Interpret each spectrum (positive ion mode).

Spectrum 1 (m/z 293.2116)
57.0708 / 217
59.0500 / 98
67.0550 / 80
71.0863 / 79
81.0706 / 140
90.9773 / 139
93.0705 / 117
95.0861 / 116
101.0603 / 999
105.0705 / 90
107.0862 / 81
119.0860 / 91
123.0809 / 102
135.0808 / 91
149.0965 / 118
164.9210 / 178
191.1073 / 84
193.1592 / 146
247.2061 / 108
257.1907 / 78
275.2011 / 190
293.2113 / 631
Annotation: The ion is C18H29O3+. Estimated probability 1.00. Retention 1.7 min. CE 27.5.
Peaks:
  293.2113: C18H29O3+ precursor
  275.2011: C18H27O2+ (H2O lost)
  257.1907: C18H25O+ (2 H2O lost)
  247.2061: C17H27O+ (CH2O2 lost)
  193.1592: C13H21O+
  191.1073: C12H15O2+
  149.0965: C10H13O+
  135.0808: C9H11O+
  123.0809: C8H11O+
  119.0860: C9H11+
  107.0862: C8H11+
  105.0705: C8H9+
  101.0603: C5H9O2+
  95.0861: C7H11+
  93.0705: C7H9+
  81.0706: C6H9+
  71.0863: C5H11+
  67.0550: C5H7+
  59.0500: C3H7O+
  57.0708: C4H9+

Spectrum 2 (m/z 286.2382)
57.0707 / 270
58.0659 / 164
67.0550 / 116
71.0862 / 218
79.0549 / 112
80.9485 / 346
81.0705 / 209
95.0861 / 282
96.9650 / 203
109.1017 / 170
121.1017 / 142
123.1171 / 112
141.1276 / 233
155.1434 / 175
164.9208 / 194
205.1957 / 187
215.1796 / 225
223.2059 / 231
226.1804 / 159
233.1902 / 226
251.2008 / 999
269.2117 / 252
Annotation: Ion C16H32NO3+, likely [M+NH4]+ of C16H28O3; structure open. Estimated probability 0.93. Retention 1.9 min. CE 27.5.
Peaks:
  269.2117: C16H29O3+ (NH3 lost)
  251.2008: C16H27O2+ (H2O + NH3 lost)
  233.1902: C16H25O+ (2 H2O + NH3 lost)
  226.1804: C13H24NO2+ (C3H8O lost)
  223.2059: C15H27O+ (CH5NO2 lost)
  215.1796: C16H23+ (H9NO3 lost)
  205.1957: C15H25+ (CH7NO3 lost)
  155.1434: C10H19O+
  141.1276: C9H17O+
  109.1017: C8H13+
  95.0861: C7H11+
  81.0705: C6H9+
  79.0549: C6H7+
  71.0862: C5H11+
  67.0550: C5H7+
  57.0707: C4H9+

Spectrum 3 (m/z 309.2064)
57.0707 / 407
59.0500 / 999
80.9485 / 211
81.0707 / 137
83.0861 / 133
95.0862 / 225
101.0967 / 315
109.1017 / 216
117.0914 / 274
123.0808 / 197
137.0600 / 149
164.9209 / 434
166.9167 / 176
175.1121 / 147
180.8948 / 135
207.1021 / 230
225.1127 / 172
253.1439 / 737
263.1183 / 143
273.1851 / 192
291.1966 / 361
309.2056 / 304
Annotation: The ion is C18H29O4+. Estimated probability 0.97. Retention 1.7 min. CE 27.5.
Peaks:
  309.2056: C18H29O4+ precursor
  291.1966: C18H27O3+ (H2O lost)
  253.1439: C14H21O4+ (C4H8 lost)
  225.1127: C12H17O4+ (C6H12 lost)
  207.1021: C12H15O3+
  175.1121: C12H15O+
  137.0600: C8H9O2+
  123.0808: C8H11O+
  117.0914: C6H13O2+
  109.1017: C8H13+
  101.0967: C6H13O+
  95.0862: C7H11+
  83.0861: C6H11+
  81.0707: C6H9+
  59.0500: C3H7O+
  57.0707: C4H9+
Chance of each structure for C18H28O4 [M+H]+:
  0.06 2,5-dihexyl-3,6-dihydroxycyclohexa-2,5-diene-1,4-dione, CCCCCCC1=C(O)C(=O)C(CCCCCC)=C(O)C1=O
  0.04 CCCCCCCC(=O)C1=C(O)C(C)(C)C(=O)C(C)(C)C1=O
  0.90 not listed

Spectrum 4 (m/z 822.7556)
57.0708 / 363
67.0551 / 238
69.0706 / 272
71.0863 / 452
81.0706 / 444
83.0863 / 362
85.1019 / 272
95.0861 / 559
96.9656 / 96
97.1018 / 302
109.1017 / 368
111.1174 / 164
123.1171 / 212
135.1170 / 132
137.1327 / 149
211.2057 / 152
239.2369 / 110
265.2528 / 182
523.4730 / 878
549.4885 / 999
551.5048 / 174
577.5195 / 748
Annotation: triacylglycerol; TG 48:1; C51H96O6; [M+NH4]+. Retention 1.9 min. CE 27.5.
Peaks:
  551.5048: C35H67O4+
  549.4885: C35H65O4+
  523.4730: C33H63O4+
  211.2057: C14H27O+
  111.1174: C8H15+
  109.1017: C8H13+
  97.1018: C7H13+
  95.0861: C7H11+
  85.1019: C6H13+
  83.0863: C6H11+
  81.0706: C6H9+
  71.0863: C5H11+
  69.0706: C5H9+
  67.0551: C5H7+
  57.0708: C4H9+

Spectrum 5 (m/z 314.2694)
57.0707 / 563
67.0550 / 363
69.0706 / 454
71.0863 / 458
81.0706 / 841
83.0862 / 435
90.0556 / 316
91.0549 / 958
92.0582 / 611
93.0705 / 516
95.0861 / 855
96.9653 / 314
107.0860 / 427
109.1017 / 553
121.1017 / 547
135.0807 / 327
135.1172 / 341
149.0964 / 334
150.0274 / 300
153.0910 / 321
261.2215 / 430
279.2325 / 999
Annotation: The ion is C18H36NO3+. Estimated probability 1.00. Retention 1.8 min. CE 27.5.
Peaks:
  279.2325: C18H31O2+ (H2O + NH3 lost)
  153.0910: C9H13O2+
  149.0964: C10H13O+
  135.0807: C9H11O+
  109.1017: C8H13+
  107.0860: C8H11+
  95.0861: C7H11+
  93.0705: C7H9+
  91.0549: C7H7+
  83.0862: C6H11+
  81.0706: C6H9+
  71.0863: C5H11+
  69.0706: C5H9+
  67.0550: C5H7+
  57.0707: C4H9+

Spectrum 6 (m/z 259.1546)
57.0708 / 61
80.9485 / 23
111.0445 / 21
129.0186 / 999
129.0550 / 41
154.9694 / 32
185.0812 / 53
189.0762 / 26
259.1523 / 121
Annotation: Ion C13H23O5+, likely [M+H]+ of C13H22O5; structure open. Class: Keto acids and derivatives. Estimated probability 0.97. Retention 1.8 min. CE 27.5.
Peaks:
  259.1523: C13H23O5+ precursor
  185.0812: C9H13O4+ (C4H10O lost)
  129.0550: C6H9O3+
  129.0186: C5H5O4+
  57.0708: C4H9+
Chance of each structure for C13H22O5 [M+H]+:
  0.09 bis(2-methylpropyl) 3-oxopentanedioate, CC(C)COC(=O)CC(=O)CC(=O)OCC(C)C
  0.08 dibutyl 3-oxopentanedioate, CCCCOC(=O)CC(=O)CC(=O)OCCCC
  0.06 dibutyl 2-acetylpropanedioate, CCCCOC(=O)C(C(C)=O)C(=O)OCCCC
  0.05 bis(2-methylpropyl) 2-acetylpropanedioate, CC(=O)C(C(=O)OCC(C)C)C(=O)OCC(C)C
  0.72 not listed

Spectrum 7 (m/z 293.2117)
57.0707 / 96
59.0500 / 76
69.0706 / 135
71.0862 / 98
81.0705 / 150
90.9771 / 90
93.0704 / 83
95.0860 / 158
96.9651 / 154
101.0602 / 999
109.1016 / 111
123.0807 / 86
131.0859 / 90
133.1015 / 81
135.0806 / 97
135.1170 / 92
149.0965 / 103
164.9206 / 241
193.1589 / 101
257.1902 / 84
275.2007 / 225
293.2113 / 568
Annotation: The ion is C18H29O3+. Estimated probability 1.00. Retention 1.9 min. CE 27.5.
Peaks:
  293.2113: C18H29O3+ precursor
  193.1589: C13H21O+
  149.0965: C10H13O+
  135.0806: C9H11O+
  133.1015: C10H13+
  131.0859: C10H11+
  123.0807: C8H11O+
  109.1016: C8H13+
  101.0602: C5H9O2+
  95.0860: C7H11+
  93.0704: C7H9+
  81.0705: C6H9+
  71.0862: C5H11+
  69.0706: C5H9+
  59.0500: C3H7O+
  57.0707: C4H9+

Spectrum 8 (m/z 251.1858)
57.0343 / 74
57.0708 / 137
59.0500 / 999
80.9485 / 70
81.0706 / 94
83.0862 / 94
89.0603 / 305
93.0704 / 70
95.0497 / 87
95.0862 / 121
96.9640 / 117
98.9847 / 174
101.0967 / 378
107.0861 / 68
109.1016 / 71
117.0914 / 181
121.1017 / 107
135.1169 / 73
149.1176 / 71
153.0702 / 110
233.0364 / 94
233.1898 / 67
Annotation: Ion C12H27O5+, likely [M+H]+ of C12H26O5; structure open. Estimated probability 0.98. Retention 1.9 min. CE 27.5.
Peaks:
  117.0914: C6H13O2+
  109.1016: C8H13+
  107.0861: C8H11+
  101.0967: C6H13O+
  95.0862: C7H11+
  95.0497: C6H7O+
  93.0704: C7H9+
  89.0603: C4H9O2+
  83.0862: C6H11+
  81.0706: C6H9+
  59.0500: C3H7O+
  57.0708: C4H9+
  57.0343: C3H5O+

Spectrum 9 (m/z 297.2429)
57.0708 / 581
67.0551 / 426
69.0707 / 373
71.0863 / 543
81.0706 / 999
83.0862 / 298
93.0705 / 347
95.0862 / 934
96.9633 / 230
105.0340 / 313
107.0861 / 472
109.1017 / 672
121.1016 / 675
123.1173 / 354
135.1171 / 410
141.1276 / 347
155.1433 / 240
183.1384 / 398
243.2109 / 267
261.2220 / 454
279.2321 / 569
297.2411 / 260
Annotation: The ion is C18H33O3+. Estimated probability 1.00. Retention 1.9 min. CE 27.5.
Peaks:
  297.2411: C18H33O3+ precursor
  261.2220: C18H29O+ (2 H2O lost)
  183.1384: C11H19O2+
  155.1433: C10H19O+
  141.1276: C9H17O+
  109.1017: C8H13+
  107.0861: C8H11+
  105.0340: C7H5O+
  95.0862: C7H11+
  93.0705: C7H9+
  83.0862: C6H11+
  81.0706: C6H9+
  71.0863: C5H11+
  69.0707: C5H9+
  67.0551: C5H7+
  57.0708: C4H9+

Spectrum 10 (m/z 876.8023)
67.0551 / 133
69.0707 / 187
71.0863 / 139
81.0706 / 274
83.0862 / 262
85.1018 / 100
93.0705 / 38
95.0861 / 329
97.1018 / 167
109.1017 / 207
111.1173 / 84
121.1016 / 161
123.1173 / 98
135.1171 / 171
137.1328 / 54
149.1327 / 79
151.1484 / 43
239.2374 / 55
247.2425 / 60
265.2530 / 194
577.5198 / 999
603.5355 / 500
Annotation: [M+NH4]+ of TG 52:2, C55H102O6 (rule-based lipid annotation). Retention 1.8 min. CE 27.5.
Peaks:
  603.5355: C39H71O4+
  577.5198: C37H69O4+
  265.2530: C18H33O+
  247.2425: C18H31+
  239.2374: C16H31O+
  151.1484: C11H19+
  111.1173: C8H15+
  109.1017: C8H13+
  97.1018: C7H13+
  95.0861: C7H11+
  85.1018: C6H13+
  83.0862: C6H11+
  81.0706: C6H9+
  71.0863: C5H11+
  69.0707: C5H9+
  67.0551: C5H7+

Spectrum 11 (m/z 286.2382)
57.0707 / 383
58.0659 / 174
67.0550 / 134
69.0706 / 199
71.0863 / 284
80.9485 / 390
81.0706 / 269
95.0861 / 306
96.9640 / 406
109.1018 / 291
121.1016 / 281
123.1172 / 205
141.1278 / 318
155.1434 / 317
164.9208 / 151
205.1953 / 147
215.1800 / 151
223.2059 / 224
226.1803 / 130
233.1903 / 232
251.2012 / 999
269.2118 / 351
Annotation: Ion C16H32NO3+, likely [M+NH4]+ of C16H28O3; structure open. Estimated probability 0.94. Retention 1.7 min. CE 27.5.
Peaks:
  269.2118: C16H29O3+ (NH3 lost)
  251.2012: C16H27O2+ (H2O + NH3 lost)
  233.1903: C16H25O+ (2 H2O + NH3 lost)
  223.2059: C15H27O+ (CH5NO2 lost)
  215.1800: C16H23+ (H9NO3 lost)
  205.1953: C15H25+ (CH7NO3 lost)
  155.1434: C10H19O+
  141.1278: C9H17O+
  109.1018: C8H13+
  95.0861: C7H11+
  81.0706: C6H9+
  71.0863: C5H11+
  69.0706: C5H9+
  67.0550: C5H7+
  57.0707: C4H9+

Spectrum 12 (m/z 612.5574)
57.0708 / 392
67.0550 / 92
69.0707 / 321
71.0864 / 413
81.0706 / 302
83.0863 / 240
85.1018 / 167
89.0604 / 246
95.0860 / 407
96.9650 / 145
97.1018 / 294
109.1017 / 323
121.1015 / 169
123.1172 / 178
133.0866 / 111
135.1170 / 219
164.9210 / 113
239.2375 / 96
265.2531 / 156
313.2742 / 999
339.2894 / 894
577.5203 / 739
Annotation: Fragments are those of a diacylglycerol. Mass fits DG 16:0_18:1, C37H70O5, as [M+NH4]+. Retention 1.8 min. CE 27.5.
Peaks:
  577.5203: C37H69O4+ (H2O + NH3 lost)
  313.2742: C19H37O3+
  265.2531: C18H33O+
  239.2375: C16H31O+
  109.1017: C8H13+
  97.1018: C7H13+
  95.0860: C7H11+
  85.1018: C6H13+
  83.0863: C6H11+
  81.0706: C6H9+
  71.0864: C5H11+
  69.0707: C5H9+
  67.0550: C5H7+
  57.0708: C4H9+

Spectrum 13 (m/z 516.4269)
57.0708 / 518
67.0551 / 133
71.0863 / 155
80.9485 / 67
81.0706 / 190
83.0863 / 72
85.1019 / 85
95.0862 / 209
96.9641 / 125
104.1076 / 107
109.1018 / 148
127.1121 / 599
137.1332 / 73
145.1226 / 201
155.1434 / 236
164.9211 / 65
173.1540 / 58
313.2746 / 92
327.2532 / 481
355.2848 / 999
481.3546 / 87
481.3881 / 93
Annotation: Ion C29H58NO6+, likely [M+NH4]+ of C29H54O6; structure open. Class: Glycerolipids. Estimated probability 0.97. Retention 1.9 min. CE 27.5.
Peaks:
  355.2848: C21H39O4+
  313.2746: C19H37O3+
  173.1540: C10H21O2+
  155.1434: C10H19O+
  145.1226: C8H17O2+
  127.1121: C8H15O+
  109.1018: C8H13+
  95.0862: C7H11+
  85.1019: C6H13+
  83.0863: C6H11+
  81.0706: C6H9+
  71.0863: C5H11+
  67.0551: C5H7+
  57.0708: C4H9+

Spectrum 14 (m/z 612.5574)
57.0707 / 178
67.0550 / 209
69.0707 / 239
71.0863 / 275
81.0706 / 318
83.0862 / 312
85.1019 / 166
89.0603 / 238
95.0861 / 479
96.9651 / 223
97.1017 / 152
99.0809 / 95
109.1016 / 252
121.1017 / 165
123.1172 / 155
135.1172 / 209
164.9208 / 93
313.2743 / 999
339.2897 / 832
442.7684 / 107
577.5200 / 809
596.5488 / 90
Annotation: diacylglycerol; DG 16:0_18:1; C37H70O5; [M+NH4]+. Retention 2.0 min. CE 27.5.
Peaks:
  577.5200: C37H69O4+ (H2O + NH3 lost)
  313.2743: C19H37O3+
  109.1016: C8H13+
  99.0809: C6H11O+
  97.1017: C7H13+
  95.0861: C7H11+
  85.1019: C6H13+
  83.0862: C6H11+
  81.0706: C6H9+
  71.0863: C5H11+
  69.0707: C5H9+
  67.0550: C5H7+
  57.0707: C4H9+

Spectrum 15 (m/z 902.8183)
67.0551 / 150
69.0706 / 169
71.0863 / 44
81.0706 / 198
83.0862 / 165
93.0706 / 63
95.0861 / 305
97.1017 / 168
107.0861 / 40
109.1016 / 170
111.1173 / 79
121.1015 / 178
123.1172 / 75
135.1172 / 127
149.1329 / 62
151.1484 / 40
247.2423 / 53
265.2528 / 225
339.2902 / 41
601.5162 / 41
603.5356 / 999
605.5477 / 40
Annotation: Level 3: TG 54:3 | C57H104O6 | [M+NH4]+. Retention 1.9 min. CE 27.5.
Peaks:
  603.5356: C39H71O4+
  339.2902: C21H39O3+
  151.1484: C11H19+
  111.1173: C8H15+
  109.1016: C8H13+
  107.0861: C8H11+
  97.1017: C7H13+
  95.0861: C7H11+
  93.0706: C7H9+
  83.0862: C6H11+
  81.0706: C6H9+
  71.0863: C5H11+
  69.0706: C5H9+
  67.0551: C5H7+

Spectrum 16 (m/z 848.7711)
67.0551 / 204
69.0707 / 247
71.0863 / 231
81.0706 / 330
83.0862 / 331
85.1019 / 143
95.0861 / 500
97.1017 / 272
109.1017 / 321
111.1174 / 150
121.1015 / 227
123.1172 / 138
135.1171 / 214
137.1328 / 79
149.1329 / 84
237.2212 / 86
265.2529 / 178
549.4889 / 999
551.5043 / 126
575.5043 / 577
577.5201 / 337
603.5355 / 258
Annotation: [M+NH4]+ of TG 50:2, C53H98O6 (rule-based lipid annotation). Retention 1.7 min. CE 27.5.
Peaks:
  603.5355: C39H71O4+
  577.5201: C37H69O4+
  575.5043: C37H67O4+
  551.5043: C35H67O4+
  549.4889: C35H65O4+
  111.1174: C8H15+
  109.1017: C8H13+
  97.1017: C7H13+
  95.0861: C7H11+
  85.1019: C6H13+
  83.0862: C6H11+
  81.0706: C6H9+
  71.0863: C5H11+
  69.0707: C5H9+
  67.0551: C5H7+

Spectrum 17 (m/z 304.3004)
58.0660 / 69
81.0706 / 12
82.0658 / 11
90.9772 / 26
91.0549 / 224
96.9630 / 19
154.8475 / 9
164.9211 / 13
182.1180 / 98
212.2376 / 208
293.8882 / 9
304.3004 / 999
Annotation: [M]+ of C21H38N: Benzododecinium, CCCCCCCCCCCC[N+](C)(C)Cc1ccccc1, or an isomer much like it. Class: Benzene and substituted derivatives. Estimated probability 0.98. Retention 1.7 min. CE 27.5.
Peaks:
  304.3004: C21H38N+ precursor
  212.2376: C14H30N+ (C7H8 lost)
  91.0549: C7H7+
  82.0658: C5H8N+
  81.0706: C6H9+
  58.0660: C3H8N+
Chance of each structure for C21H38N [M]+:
  0.98 Benzododecinium, CCCCCCCCCCCC[N+](C)(C)Cc1ccccc1
  0.02 not listed

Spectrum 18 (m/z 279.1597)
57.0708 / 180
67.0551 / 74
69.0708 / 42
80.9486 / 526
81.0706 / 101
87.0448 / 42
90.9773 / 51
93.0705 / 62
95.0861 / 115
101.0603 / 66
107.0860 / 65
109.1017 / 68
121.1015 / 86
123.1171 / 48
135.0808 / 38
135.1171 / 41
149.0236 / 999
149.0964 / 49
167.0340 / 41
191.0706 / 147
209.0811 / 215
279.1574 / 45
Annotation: Ion C16H23O4+, likely [M+H]+ of C16H22O4; structure open. Class: Benzene and substituted derivatives. Estimated probability 0.94. Retention 1.9 min. CE 27.5.
Peaks:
  279.1574: C16H23O4+ precursor
  209.0811: C11H13O4+ (C5H10 lost)
  191.0706: C11H11O3+ (C5H12O lost)
  167.0340: C8H7O4+
  149.0964: C10H13O+
  149.0236: C8H5O3+
  109.1017: C8H13+
  107.0860: C8H11+
  101.0603: C5H9O2+
  95.0861: C7H11+
  93.0705: C7H9+
  87.0448: C4H7O2+
  81.0706: C6H9+
  69.0708: C5H9+
  67.0551: C5H7+
  57.0708: C4H9+
Chance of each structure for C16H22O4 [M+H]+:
  0.06 2-O-pentan-2-yl 1-O-propyl benzene-1,2-dicarboxylate, CCCOC(=O)c1ccccc1C(=O)OC(C)CCC
  0.04 Dibutyl phthalate, CCCCOC(=O)c1ccccc1C(=O)OCCCC
  0.03 Diisobutyl phthalate, CC(C)COC(=O)c1ccccc1C(=O)OCC(C)C
  0.87 not listed

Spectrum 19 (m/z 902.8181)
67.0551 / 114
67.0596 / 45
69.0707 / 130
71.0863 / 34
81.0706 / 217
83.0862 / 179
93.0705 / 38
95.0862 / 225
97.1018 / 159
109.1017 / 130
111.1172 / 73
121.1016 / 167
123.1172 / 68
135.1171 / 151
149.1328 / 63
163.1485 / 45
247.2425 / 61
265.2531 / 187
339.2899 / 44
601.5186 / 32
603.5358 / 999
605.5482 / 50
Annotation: Lipid: TG 54:3 (C57H104O6, [M+NH4]+). Retention 1.7 min. CE 27.5.
Peaks:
  603.5358: C39H71O4+
  339.2899: C21H39O3+
  265.2531: C18H33O+
  247.2425: C18H31+
  163.1485: C12H19+
  111.1172: C8H15+
  109.1017: C8H13+
  97.1018: C7H13+
  95.0862: C7H11+
  83.0862: C6H11+
  81.0706: C6H9+
  69.0707: C5H9+
  67.0551: C5H7+

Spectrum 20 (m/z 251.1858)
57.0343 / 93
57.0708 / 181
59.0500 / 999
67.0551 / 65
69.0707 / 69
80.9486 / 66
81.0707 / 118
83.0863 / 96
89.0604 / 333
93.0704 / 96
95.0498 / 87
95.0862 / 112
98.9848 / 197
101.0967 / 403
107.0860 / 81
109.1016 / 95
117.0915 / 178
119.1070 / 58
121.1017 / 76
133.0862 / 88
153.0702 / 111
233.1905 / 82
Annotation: Ion C12H27O5+, likely [M+H]+ of C12H26O5; structure open. Estimated probability 0.98. Retention 1.8 min. CE 27.5.
Peaks:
  133.0862: C6H13O3+
  119.1070: C6H15O2+
  117.0915: C6H13O2+
  109.1016: C8H13+
  107.0860: C8H11+
  101.0967: C6H13O+
  95.0862: C7H11+
  95.0498: C6H7O+
  93.0704: C7H9+
  89.0604: C4H9O2+
  83.0863: C6H11+
  81.0707: C6H9+
  69.0707: C5H9+
  67.0551: C5H7+
  59.0500: C3H7O+
  57.0708: C4H9+
  57.0343: C3H5O+

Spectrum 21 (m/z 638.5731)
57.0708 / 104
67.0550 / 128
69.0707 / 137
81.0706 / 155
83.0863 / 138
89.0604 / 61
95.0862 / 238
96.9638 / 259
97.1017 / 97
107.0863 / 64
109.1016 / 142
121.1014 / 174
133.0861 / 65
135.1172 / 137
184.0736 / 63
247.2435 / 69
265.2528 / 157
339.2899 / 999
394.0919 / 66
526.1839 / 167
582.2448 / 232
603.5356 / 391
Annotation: Head-group and chain ions give diacylglycerol: DG 18:1_18:1, C39H72O5, [M+NH4]+. Retention 1.7 min. CE 27.5.
Peaks:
  603.5356: C39H71O4+ (H2O + NH3 lost)
  339.2899: C21H39O3+
  247.2435: C18H31+
  109.1016: C8H13+
  107.0863: C8H11+
  97.1017: C7H13+
  95.0862: C7H11+
  83.0863: C6H11+
  81.0706: C6H9+
  69.0707: C5H9+
  67.0550: C5H7+
  57.0708: C4H9+

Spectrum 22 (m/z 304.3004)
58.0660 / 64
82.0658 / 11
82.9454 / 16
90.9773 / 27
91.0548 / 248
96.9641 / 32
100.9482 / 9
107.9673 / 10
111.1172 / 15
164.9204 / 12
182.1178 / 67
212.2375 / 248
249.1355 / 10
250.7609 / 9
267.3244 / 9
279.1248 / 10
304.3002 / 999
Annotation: [M]+ of C21H38N: Benzododecinium, CCCCCCCCCCCC[N+](C)(C)Cc1ccccc1, or an isomer much like it. Class: Benzene and substituted derivatives. Estimated probability 0.98. Retention 1.9 min. CE 27.5.
Peaks:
  304.3002: C21H38N+ precursor
  212.2375: C14H30N+ (C7H8 lost)
  111.1172: C8H15+
  91.0548: C7H7+
  82.0658: C5H8N+
  58.0660: C3H8N+
Chance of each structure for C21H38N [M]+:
  0.98 Benzododecinium, CCCCCCCCCCCC[N+](C)(C)Cc1ccccc1
  0.02 not listed

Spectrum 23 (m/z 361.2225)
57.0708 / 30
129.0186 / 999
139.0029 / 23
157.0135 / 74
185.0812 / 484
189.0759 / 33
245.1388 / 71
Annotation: [M+H]+, C18H32O7, CCCCOC(=O)CC(O)(CC(=O)OCCCC)C(=O)OCCCC, Tributyl citrate [level 2]. Belongs to Carboxylic acids and derivatives. Retention 1.8 min. CE 27.5.
Peaks:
  185.0812: C9H13O4+
  157.0135: C6H5O5+
  129.0186: C5H5O4+
  57.0708: C4H9+ (piece *CCCC)

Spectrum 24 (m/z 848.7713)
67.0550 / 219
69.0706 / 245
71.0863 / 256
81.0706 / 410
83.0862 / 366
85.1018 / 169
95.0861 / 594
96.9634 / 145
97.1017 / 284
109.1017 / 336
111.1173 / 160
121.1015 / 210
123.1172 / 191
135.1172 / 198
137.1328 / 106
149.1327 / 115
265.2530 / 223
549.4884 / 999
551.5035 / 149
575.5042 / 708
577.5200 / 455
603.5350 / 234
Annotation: Level 3: TG 50:2 | C53H98O6 | [M+NH4]+. Retention 1.9 min. CE 27.5.
Peaks:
  577.5200: C37H69O4+
  575.5042: C37H67O4+
  549.4884: C35H65O4+
  265.2530: C18H33O+
  111.1173: C8H15+
  109.1017: C8H13+
  97.1017: C7H13+
  95.0861: C7H11+
  85.1018: C6H13+
  83.0862: C6H11+
  81.0706: C6H9+
  71.0863: C5H11+
  69.0706: C5H9+
  67.0550: C5H7+

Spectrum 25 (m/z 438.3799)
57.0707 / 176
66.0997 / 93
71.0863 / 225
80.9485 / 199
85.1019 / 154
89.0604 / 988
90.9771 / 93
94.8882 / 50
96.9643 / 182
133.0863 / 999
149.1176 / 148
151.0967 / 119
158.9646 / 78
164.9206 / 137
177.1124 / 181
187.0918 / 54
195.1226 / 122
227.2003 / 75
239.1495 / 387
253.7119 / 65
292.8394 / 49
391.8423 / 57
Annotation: Ion C23H52NO6+, likely [M+NH4]+ of C23H48O6; structure open. Class: Organooxygen compounds. Estimated probability 0.92. Retention 1.8 min. CE 27.5.
Peaks:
  239.1495: C10H23O6+
  151.0967: C6H15O4+
  85.1019: C6H13+
  71.0863: C5H11+
  57.0707: C4H9+
Chance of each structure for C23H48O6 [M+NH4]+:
  0.30 2-[2-[2-[2-(2-tridecoxyethoxy)ethoxy]ethoxy]ethoxy]ethanol, CCCCCCCCCCCCCOCCOCCOCCOCCOCCO
  0.07 CCCCCCCCCCCC(C)OCCOCCOCCOCCOCCO (in silico)
  0.63 not listed

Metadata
Sample origin: Homo sapiens
Instrument: Thermo Q Exactive Orbitrap
Preparation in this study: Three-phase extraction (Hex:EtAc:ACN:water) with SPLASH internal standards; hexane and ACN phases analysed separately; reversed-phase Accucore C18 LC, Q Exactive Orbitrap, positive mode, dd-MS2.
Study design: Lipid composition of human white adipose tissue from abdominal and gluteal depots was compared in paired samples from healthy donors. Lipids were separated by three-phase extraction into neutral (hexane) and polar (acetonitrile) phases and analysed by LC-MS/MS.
Sample metadata: extract: hexane phase (neutral lipids); material: adipose tissue; clinical group: healthy; sample source: Abdominal WAT
Title: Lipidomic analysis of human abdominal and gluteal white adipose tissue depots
